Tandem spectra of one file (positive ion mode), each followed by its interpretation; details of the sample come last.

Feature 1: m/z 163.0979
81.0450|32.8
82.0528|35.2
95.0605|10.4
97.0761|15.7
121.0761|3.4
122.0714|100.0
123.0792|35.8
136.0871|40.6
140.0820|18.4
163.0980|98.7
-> Composition C8H11N4+; not identified further. Observed at 11.2 min.
Peaks: 81.0450: C4H5N2+; 95.0605: C5H7N2+; 97.0761: C5H9N2+; 122.0714: C6H8N3+; 123.0792: C6H9N3+•; 136.0871: C7H10N3+; 163.0980: C8H11N4+ (precursor)

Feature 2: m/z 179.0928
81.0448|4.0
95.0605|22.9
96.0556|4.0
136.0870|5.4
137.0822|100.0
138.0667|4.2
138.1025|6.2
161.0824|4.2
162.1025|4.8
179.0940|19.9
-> Composition C8H11N4O+; not identified further. Observed at 11.3 min.
Peaks: 95.0605: C5H7N2+; 96.0556: C4H6N3+; 136.0870: C7H10N3+; 137.0822: C6H9N4+; 138.0667: C6H8N3O+; 161.0824: C8H9N4+; 179.0940: C8H11N4O+ (precursor)

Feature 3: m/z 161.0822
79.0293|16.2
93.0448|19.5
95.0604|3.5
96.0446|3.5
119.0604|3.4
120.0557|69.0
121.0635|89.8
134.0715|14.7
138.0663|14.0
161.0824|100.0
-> Composition C8H9N4+; not identified further. Observed at 11.3 min.
Peaks: 79.0293: C4H3N2+; 93.0448: C5H5N2+; 120.0557: C6H6N3+; 121.0635: C6H7N3+•; 134.0715: C7H8N3+; 161.0824: C8H9N4+ (precursor)

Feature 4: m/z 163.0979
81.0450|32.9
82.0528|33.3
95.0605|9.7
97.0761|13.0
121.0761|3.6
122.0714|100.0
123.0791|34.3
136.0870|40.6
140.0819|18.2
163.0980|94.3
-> Composition C8H11N4+; not identified further. Observed at 11.3 min.
Peaks: 81.0450: C4H5N2+; 95.0605: C5H7N2+; 97.0761: C5H9N2+; 122.0714: C6H8N3+; 123.0791: C6H9N3+•; 136.0870: C7H10N3+; 163.0980: C8H11N4+ (precursor)

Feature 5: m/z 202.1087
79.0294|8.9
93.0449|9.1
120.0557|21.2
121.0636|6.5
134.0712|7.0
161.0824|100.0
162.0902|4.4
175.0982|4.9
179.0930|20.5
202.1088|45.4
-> Composition C10H12N5+; not identified further. Observed at 11.3 min.
Peaks: 79.0294: C4H3N2+; 93.0449: C5H5N2+; 120.0557: C6H6N3+; 134.0712: C7H8N3+; 161.0824: C8H9N4+; 175.0982: C9H11N4+; 202.1088: C10H12N5+ (precursor)

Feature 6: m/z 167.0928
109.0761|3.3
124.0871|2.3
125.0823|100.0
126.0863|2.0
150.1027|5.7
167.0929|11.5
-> C7H11N4O+; most likely C7H10N4O as [M+H]+. No structure assigned. Likely class: Organonitrogen compounds. Observed at 11.4 min.
Candidates for C7H10N4O [M+H]+, with the chance of each: CC(=O)Nc1nc(C)nc(C)n1 (in silico) 0.06; CC(=O)Nc1nnc(C)c(C)n1 (in silico) 0.05; N-[6-(methylamino)pyrimidin-4-yl]acetamide, CNc1cc(NC(C)=O)ncn1 0.04; not listed 0.85
Peaks: 125.0823: C5H9N4+; 167.0929: C7H11N4O+ (precursor)

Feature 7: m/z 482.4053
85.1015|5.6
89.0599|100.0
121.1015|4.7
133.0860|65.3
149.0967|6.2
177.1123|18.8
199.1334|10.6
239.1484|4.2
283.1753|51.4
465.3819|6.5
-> C25H56NO7+; most likely C25H52O7 as [M+NH4]+. No structure assigned. Likely class: Organooxygen compounds. Observed at 11.2 min.
Candidates for C25H52O7 [M+NH4]+, with the chance of each: CCCCCCCCCCCCCOCCOCCOCCOCCOCCOCCO 0.28; CCCCCCCCCCCC(C)OCCOCCOCCOCCOCCOCCO (in silico) 0.06; not listed 0.66
Peaks: 85.1015: C6H13+; 121.1015: C9H13+; 149.0967: C10H13O+; 199.1334: C11H19O3+; 239.1484: C10H23O6+; 283.1753: C12H27O7+

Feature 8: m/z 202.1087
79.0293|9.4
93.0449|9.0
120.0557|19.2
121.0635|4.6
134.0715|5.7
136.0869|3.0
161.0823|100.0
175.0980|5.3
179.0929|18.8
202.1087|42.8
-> Composition C10H12N5+; not identified further. Observed at 11.4 min.
Peaks: 79.0293: C4H3N2+; 93.0449: C5H5N2+; 120.0557: C6H6N3+; 134.0715: C7H8N3+; 161.0823: C8H9N4+; 175.0980: C9H11N4+; 202.1087: C10H12N5+ (precursor)

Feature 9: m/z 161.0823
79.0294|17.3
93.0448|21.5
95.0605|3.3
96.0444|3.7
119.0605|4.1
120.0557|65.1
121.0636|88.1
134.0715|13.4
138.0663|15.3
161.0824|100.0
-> Composition C8H9N4+; not identified further. Observed at 11.4 min.
Peaks: 79.0294: C4H3N2+; 93.0448: C5H5N2+; 119.0605: C7H7N2+; 120.0557: C6H6N3+; 121.0636: C6H7N3+•; 134.0715: C7H8N3+; 161.0824: C8H9N4+ (precursor)

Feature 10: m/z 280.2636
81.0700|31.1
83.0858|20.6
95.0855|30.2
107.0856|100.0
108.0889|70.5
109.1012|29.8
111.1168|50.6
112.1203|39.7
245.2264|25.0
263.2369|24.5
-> Composition C18H34NO+; not identified further. Observed at 11.2 min.
Peaks: 81.0700: C6H9+; 83.0858: C6H11+; 95.0855: C7H11+; 107.0856: C8H11+; 109.1012: C8H13+; 111.1168: C8H15+; 245.2264: C18H29+; 263.2369: C18H31O+

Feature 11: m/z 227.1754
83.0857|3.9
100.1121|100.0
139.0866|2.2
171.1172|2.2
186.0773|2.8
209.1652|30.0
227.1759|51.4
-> Composition C12H23N2O2+; not identified further. Observed at 11.3 min.
Peaks: 100.1121: C6H14N+; 209.1652: C12H21N2O+; 227.1759: C12H23N2O2+ (precursor)

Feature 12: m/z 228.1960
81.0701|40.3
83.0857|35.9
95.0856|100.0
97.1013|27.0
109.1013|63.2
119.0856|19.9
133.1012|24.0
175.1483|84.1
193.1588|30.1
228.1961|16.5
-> Composition C13H26NO2+; not identified further. Likely class: Fatty Acyls. Observed at 11.3 min.
Peaks: 81.0701: C6H9+; 83.0857: C6H11+; 95.0856: C7H11+; 97.1013: C7H13+; 109.1013: C8H13+; 119.0856: C9H11+; 133.1012: C10H13+; 175.1483: C13H19+; 193.1588: C13H21O+; 228.1961: C13H26NO2+ (precursor)

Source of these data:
Source given for the study: environmental samples
Instrument: Q Exactive
Material: reef water dissolved organic matter
Setting: coral reef
Project: Moorea2021 Diel PearlJam Recharge
Tags: Coral reefs, DOM
